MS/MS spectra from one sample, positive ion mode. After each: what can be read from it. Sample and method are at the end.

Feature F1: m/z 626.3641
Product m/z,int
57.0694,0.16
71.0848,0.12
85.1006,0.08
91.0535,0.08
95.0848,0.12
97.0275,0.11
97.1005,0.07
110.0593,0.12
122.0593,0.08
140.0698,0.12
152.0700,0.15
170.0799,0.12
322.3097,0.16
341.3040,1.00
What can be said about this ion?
Ion formula C29H57NO11P+; adduct and structure open. This ion alone may not settle the call. Retention 13.6 min.
Peaks:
- 341.3040 C24H39N+•
- 170.0799 C8H12NO3+
- 152.0700 C8H10NO2+
- 140.0698 C7H10NO2+
- 122.0593 C7H8NO+
- 110.0593 C6H8NO+
- 97.1005 C7H13+
- 97.0275 C5H5O2+
- 95.0848 C7H11+
- 91.0535 C7H7+
- 85.1006 C6H13+
- 71.0848 C5H11+
- 57.0694 C4H9+

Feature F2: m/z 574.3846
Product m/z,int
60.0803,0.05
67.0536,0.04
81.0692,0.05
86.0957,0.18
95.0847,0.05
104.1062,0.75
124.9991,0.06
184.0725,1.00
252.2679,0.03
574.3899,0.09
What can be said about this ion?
C30H57NO7P+; most likely C30H56NO7P as [M+H]+. No structure assigned. Likely class: Glycerophospholipids. Retention 13.6 min.
Peaks:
- 184.0725 C5H15NO4P+
- 124.9991 C2H6O4P+
- 104.1062 C5H14NO+
- 95.0847 C7H11+
- 86.0957 C5H12N+
- 81.0692 C6H9+
- 60.0803 C3H10N+

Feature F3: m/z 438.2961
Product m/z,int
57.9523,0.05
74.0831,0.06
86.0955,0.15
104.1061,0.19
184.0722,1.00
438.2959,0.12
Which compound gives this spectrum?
C21H45NO6P+; most likely C21H44NO6P as [M+H]+. No structure assigned. Likely class: Glycerophospholipids. Retention 13.0 min.
Peaks:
- 438.2959 C21H45NO6P+ precursor
- 184.0722 C5H15NO4P+
- 104.1061 C5H14NO+
- 86.0955 C5H12N+

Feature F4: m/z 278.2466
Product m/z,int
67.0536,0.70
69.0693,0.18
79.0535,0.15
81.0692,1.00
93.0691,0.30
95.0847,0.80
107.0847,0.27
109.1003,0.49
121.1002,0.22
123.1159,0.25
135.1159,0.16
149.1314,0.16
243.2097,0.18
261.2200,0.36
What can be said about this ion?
Ion formula C18H32NO+; adduct and structure open. Likely class: Fatty Acyls. Retention 13.2 min.
Peaks:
- 261.2200 C18H29O+ loss of NH3
- 243.2097 C18H27+ loss of H2O + NH3
- 149.1314 C11H17+
- 135.1159 C10H15+
- 123.1159 C9H15+
- 121.1002 C9H13+
- 109.1003 C8H13+
- 107.0847 C8H11+
- 95.0847 C7H11+
- 93.0691 C7H9+
- 81.0692 C6H9+
- 79.0535 C6H7+
- 69.0693 C5H9+
- 67.0536 C5H7+

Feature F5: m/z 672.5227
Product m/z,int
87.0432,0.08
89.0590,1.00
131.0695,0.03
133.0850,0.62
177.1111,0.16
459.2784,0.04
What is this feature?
C34H74NO11+; most likely C34H70O11 as [M+NH4]+. No structure assigned. Likely class: Organooxygen compounds. Retention 13.7 min.
Chance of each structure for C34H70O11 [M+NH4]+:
- CCCCCCCCCCCCCCOCCOCCOCCOCCOCCOCCOCCOCCOCCOCCO (0.28)
- CCCCCCCCCCCCC(C)OCCOCCOCCOCCOCCOCCOCCOCCOCCOCCO (in silico) (0.05)
- something else (0.67)
Peaks:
- 177.1111 C8H17O4+
- 133.0850 C6H13O3+
- 89.0590 C4H9O2+
- 87.0432 C4H7O2+

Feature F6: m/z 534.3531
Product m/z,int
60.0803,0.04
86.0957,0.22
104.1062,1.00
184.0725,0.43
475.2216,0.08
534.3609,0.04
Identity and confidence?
[M+H]+ of LPC 19:2, C27H52NO7P (rule-based lipid annotation). Retention 13.3 min.
Peaks:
- 184.0725 C5H15NO4P+
- 104.1062 C5H14NO+
- 86.0957 C5H12N+
- 60.0803 C3H10N+

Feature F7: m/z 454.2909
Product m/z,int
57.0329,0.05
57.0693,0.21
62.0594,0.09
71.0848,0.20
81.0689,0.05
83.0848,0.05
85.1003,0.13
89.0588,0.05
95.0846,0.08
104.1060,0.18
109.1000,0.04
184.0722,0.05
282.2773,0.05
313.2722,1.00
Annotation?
Ion formula C21H45NO7P+; adduct and structure open. Likely class: Glycerophospholipids. Retention 13.1 min.
Peaks:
- 313.2722 C19H37O3+
- 282.2773 C18H36NO+
- 184.0722 C5H15NO4P+
- 109.1000 C8H13+
- 104.1060 C5H14NO+
- 95.0846 C7H11+
- 89.0588 C4H9O2+
- 85.1003 C6H13+
- 83.0848 C6H11+
- 81.0689 C6H9+
- 71.0848 C5H11+
- 62.0594 C2H8NO+
- 57.0693 C4H9+
- 57.0329 C3H5O+

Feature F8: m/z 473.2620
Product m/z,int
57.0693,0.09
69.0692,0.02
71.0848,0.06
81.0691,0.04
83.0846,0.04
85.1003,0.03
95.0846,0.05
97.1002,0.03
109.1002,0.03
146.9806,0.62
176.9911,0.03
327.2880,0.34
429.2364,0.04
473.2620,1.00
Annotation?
Ion formula C22H43NaO7P+; adduct and structure open. This ion alone may not settle the call. Retention 13.4 min.
Peaks:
- 473.2620 C22H43NaO7P+ precursor
- 327.2880 C20H39O3+
- 176.9911 C3H7NaO5P+
- 146.9806 C2H5NaO4P+
- 109.1002 C8H13+
- 97.1002 C7H13+
- 95.0846 C7H11+
- 85.1003 C6H13+
- 83.0846 C6H11+
- 81.0691 C6H9+
- 71.0848 C5H11+
- 57.0693 C4H9+

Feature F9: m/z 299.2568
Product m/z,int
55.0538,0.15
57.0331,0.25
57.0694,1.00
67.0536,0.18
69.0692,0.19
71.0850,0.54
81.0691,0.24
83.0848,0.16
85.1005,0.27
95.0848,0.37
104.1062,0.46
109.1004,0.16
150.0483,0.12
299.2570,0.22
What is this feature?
Ion formula C18H35O3+; adduct and structure open. Retention 13.4 min.
Peaks:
- 299.2570 C18H35O3+ precursor
- 109.1004 C8H13+
- 95.0848 C7H11+
- 85.1005 C6H13+
- 83.0848 C6H11+
- 81.0691 C6H9+
- 71.0850 C5H11+
- 69.0692 C5H9+
- 67.0536 C5H7+
- 57.0694 C4H9+
- 57.0331 C3H5O+
- 55.0538 C4H7+

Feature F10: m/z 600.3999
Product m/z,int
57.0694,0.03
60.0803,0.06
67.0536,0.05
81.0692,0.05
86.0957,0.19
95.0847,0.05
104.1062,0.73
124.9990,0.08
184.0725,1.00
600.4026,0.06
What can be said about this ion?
Fragments are those of a lysophosphatidylcholine. Mass fits LPC 24:4, C32H58NO7P, as [M+H]+. Retention 13.7 min.
Peaks:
- 600.4026 C32H59NO7P+ precursor
- 184.0725 C5H15NO4P+
- 124.9990 C2H6O4P+
- 104.1062 C5H14NO+
- 95.0847 C7H11+
- 86.0957 C5H12N+
- 81.0692 C6H9+
- 67.0536 C5H7+
- 60.0803 C3H10N+

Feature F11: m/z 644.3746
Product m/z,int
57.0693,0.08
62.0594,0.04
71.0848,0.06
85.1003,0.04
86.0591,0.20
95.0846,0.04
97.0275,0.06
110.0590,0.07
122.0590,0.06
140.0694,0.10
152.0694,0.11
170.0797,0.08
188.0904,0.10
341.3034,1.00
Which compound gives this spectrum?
C29H59NO12P+; most likely C29H58NO12P as [M+H]+. No structure assigned. Likely class: Glycerophospholipids. Retention 13.5 min.
Chance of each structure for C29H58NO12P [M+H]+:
- CCCCCCCCCCCCCCCCCC(=O)OCC(O)COP(=O)(O)OCCNCC1(O)OCC(O)C(O)C1O (0.20)
- CCCCCCCCCCCCCCCCCC(=O)OC(CO)COP(=O)(O)OCCNCC1(O)OCC(O)C(O)C1O (0.07)
- CCCCCCCCCCCCCCCCCC(=O)OCC(O)COP(=O)(O)OCCNC1OC(CO)C(O)C(O)C1O (in silico) (0.06)
- something else (0.67)
Peaks:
- 341.3034 C21H41O3+
- 188.0904 C8H14NO4+
- 170.0797 C8H12NO3+
- 152.0694 C8H10NO2+
- 140.0694 C7H10NO2+
- 122.0590 C7H8NO+
- 110.0590 C6H8NO+
- 97.0275 C5H5O2+
- 86.0591 C4H8NO+
- 85.1003 C6H13+
- 71.0848 C5H11+
- 57.0693 C4H9+

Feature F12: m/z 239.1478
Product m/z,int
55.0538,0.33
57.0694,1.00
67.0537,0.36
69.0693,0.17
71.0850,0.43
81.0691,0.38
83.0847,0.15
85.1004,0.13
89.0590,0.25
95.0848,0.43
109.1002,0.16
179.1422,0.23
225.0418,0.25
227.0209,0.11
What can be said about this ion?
Ion formula C10H23O6+; adduct and structure open. Retention 13.6 min.
Chance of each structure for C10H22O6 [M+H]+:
- pentaethylene glycol, OCCOCCOCCOCCOCCO (0.30)
- something else (0.70)
Peaks:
- 109.1002 C8H13+
- 95.0848 C7H11+
- 89.0590 C4H9O2+
- 85.1004 C6H13+
- 83.0847 C6H11+
- 81.0691 C6H9+
- 71.0850 C5H11+
- 69.0693 C5H9+
- 67.0537 C5H7+
- 57.0694 C4H9+
- 55.0538 C4H7+

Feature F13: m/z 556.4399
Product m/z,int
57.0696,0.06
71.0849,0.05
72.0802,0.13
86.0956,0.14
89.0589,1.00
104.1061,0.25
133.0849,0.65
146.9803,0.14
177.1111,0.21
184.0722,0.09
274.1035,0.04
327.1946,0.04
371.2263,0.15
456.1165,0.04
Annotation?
Ion formula C28H62NO9+; adduct and structure open. Likely class: Organooxygen compounds. Retention 13.1 min.
Peaks:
- 177.1111 C8H17O4+
- 133.0849 C6H13O3+
- 89.0589 C4H9O2+
- 71.0849 C5H11+
- 57.0696 C4H9+

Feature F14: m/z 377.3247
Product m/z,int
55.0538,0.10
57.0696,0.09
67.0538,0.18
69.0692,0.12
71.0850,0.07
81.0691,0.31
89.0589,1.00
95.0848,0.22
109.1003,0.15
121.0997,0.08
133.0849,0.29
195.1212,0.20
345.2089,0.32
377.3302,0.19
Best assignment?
Ion formula C21H45O5+; adduct and structure open. This ion alone may not settle the call. Retention 13.6 min.
Peaks:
- 195.1212 C8H19O5+
- 121.0997 C9H13+
- 109.1003 C8H13+
- 95.0848 C7H11+
- 81.0691 C6H9+
- 71.0850 C5H11+
- 69.0692 C5H9+
- 67.0538 C5H7+
- 57.0696 C4H9+
- 55.0538 C4H7+

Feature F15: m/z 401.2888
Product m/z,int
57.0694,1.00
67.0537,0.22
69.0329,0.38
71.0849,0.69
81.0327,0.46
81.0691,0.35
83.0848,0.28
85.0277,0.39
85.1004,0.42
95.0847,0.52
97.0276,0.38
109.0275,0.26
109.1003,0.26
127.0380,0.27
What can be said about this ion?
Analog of Ascorbyl palmitate (CCCCCCCCCCCCCCCC(=O)OCC(O)C1OC(=O)C(O)=C1O); mass difference -13.9793, +H2 -O. Likely C22H40O6, observed as [M+H]+. Reads as a carbonyl reduced to CH2. The link is tentative. Retention 13.3 min.
Peaks:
- 127.0380 C6H7O3+
- 109.1003 C8H13+
- 97.0276 C5H5O2+
- 95.0847 C7H11+
- 85.1004 C6H13+
- 85.0277 C4H5O2+
- 83.0848 C6H11+
- 81.0691 C6H9+
- 81.0327 C5H5O+
- 71.0849 C5H11+
- 69.0329 C4H5O+
- 67.0537 C5H7+
- 57.0694 C4H9+

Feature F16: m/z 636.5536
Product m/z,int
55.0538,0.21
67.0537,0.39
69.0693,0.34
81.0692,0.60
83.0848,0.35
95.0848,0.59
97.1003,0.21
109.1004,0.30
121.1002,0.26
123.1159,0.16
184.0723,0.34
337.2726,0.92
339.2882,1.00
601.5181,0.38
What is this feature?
Formula only (level 4): ion C39H74NO5+; adduct uncertain. Retention 13.4 min.
Peaks:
- 339.2882 C24H37N+•
- 337.2726 C24H35N+•
- 184.0723 C9H12O4+•
- 123.1159 C9H15+
- 121.1002 C9H13+
- 109.1004 C8H13+
- 97.1003 C7H13+
- 95.0848 C7H11+
- 83.0848 C6H11+
- 81.0692 C6H9+
- 69.0693 C5H9+
- 67.0537 C5H7+
- 55.0538 C4H7+

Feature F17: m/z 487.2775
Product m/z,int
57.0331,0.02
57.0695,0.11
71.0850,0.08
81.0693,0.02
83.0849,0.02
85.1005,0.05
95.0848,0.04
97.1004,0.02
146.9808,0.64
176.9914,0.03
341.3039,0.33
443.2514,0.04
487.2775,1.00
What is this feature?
Ion formula C23H45NaO7P+; adduct and structure open. Likely class: Glycerophospholipids. Possibly formed in the source. Retention 13.7 min.
Peaks:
- 487.2775 C23H45NaO7P+ precursor
- 176.9914 C3H7NaO5P+
- 146.9808 C2H5NaO4P+
- 95.0848 C7H11+
- 85.1005 C6H13+
- 71.0850 C5H11+
- 57.0695 C4H9+

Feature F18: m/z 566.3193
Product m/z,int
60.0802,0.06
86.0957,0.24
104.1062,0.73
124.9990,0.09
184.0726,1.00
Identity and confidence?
Ion formula C28H50NNaO7P+; adduct and structure open. Retention 13.1 min.
Peaks:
- 104.1062 C5H14NO+
- 86.0957 C5H12N+
- 60.0802 C3H10N+

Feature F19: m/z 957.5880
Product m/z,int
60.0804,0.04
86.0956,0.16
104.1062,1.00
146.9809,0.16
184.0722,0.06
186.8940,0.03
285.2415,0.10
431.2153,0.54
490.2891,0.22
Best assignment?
Ion formula C44H92N2NaO14P2+; adduct and structure open. Likely class: Glycerophospholipids. Retention 12.9 min.
Peaks:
- 146.9809 C2H5NaO4P+
- 104.1062 C5H14NO+
- 86.0956 C5H12N+
- 60.0804 C3H10N+

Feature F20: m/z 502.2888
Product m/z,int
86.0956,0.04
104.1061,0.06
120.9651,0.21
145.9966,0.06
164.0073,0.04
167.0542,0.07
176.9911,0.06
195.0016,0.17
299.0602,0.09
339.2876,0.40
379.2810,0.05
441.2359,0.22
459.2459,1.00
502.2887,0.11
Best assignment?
Level 3: C23H46NO7P | [M+Na]+ | LPE 18:1 or isomer. Retention 13.3 min.
Peaks:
- 502.2887 C23H46NNaO7P+ precursor
- 459.2459 C21H41NaO7P+ loss of C2H5N
- 339.2876 C21H39O3+
- 195.0016 C3H9NaO6P+
- 176.9911 C3H7NaO5P+
- 164.0073 C2H8NNaO4P+
- 145.9966 C2H6NNaO3P+

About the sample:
Source: Homo sapiens
Acquired on: Orbitrap Fusion Lumos
This injection: group: suite 1 material B; material: plasma (NIST RM 8231 suite); extract: cold ethanol protein precipitation; method: C18 HSS T3, positive mode
Study: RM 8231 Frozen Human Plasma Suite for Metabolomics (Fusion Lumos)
